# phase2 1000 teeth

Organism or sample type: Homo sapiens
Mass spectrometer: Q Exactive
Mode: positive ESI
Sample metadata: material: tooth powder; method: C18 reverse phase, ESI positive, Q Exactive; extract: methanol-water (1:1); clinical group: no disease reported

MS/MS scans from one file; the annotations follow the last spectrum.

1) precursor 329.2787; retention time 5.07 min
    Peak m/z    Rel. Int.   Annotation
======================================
     75.0555          999   C2H7N2O+
     81.0699          147      C6H9+
     83.0856          109     C6H11+
     85.9147          111
     97.1009          104     C7H13+
     98.9839          111
    107.0855          131     C8H11+
    109.1019          102     C8H13+
    165.0909          555  C10H13O2+
    187.8168           99
    208.8837          138
    235.0413          144
    237.2211          982 C16H29O+ (loss of C2H8N2O2)
    264.8716          199
    266.2473          860 C17H32NO+ (loss of CH5NO2)
    284.2571          401 C17H34NO2+ (loss of CH3NO)
    312.2523          960 C18H34NO3+ (loss of NH3)
2) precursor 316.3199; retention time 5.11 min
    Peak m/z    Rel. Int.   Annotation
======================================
     81.0699          121      C6H9+
     83.0857           49     C6H11+
     88.0756          222   C4H10NO+
     95.0855          153     C7H11+
     97.1011           52     C7H13+
    102.0912           46   C5H12NO+
    106.0861          432  C4H12NO2+
    109.1011           81     C8H13+
    111.1165           26
    123.1167           47     C9H15+
    254.2827           32
    255.2317          116
    268.2996          186 C18H38N+ (loss of CH4O2)
    280.2987          140 C19H38N+ (loss of 2 H2O)
    298.2775           43
    298.3094          999 C19H40NO+ (loss of H2O)
    316.3199          330 C19H42NO2+ (precursor)
3) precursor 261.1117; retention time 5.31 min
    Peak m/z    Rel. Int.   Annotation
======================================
     81.0335           52     C5H5O+
     81.0699          187      C6H9+
     83.0492          522     C5H7O+
     85.0283          336    C4H5O2+
     95.0854          211     C7H11+
    107.0855          143     C8H11+
    109.1011          148     C8H13+
    111.0439          999    C6H7O2+
    113.0595           69    C6H9O2+
    119.0853          211     C9H11+
    121.1007           68     C9H13+
    123.1165           95
    129.0543           78    C6H9O3+
    133.0645          163     C9H9O+
    133.1013           81    C10H13+
    135.0802          173    C9H11O+
    147.1162           53    C11H15+
    149.1325           59
    161.1323           81 C12H17+ (loss of C3O4)
    177.0906           60 C11H13O2+ (loss of C4H4O2)
    199.1119           66 C14H15O+ (loss of CH2O3)
    245.2260          272
4) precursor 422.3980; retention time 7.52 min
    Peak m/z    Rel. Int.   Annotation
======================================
     81.0699           32
     83.0855           78     C6H11+
     95.0855           44     C7H11+
     97.1010           57     C7H13+
    168.1375           48  C10H18NO+
    182.1535           52  C11H20NO+
    196.1691          105  C12H22NO+
    210.1853          119  C13H24NO+
    224.2009          101  C14H26NO+
    236.2005           39
    238.2163           58  C15H28NO+
    250.2162           35
    252.2317           47  C16H30NO+
    264.2321           31
    266.2469           25
    348.3250           48 C23H42NO+ (loss of C4H10O)
    404.3881          999 C27H50NO+ (loss of H2O)
    422.3984          213 C27H52NO2+ (precursor)

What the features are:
1 (329.2787): Ion C18H37N2O3+, likely [M+H]+ of C18H36N2O3; structure open.
2 (316.3199): Composition C19H42NO2+; not identified further.
3 (261.1117): Composition C15H17O4+; not identified further.
4 (422.3980): Composition C27H52NO2+; not identified further. Confidence 1.00.
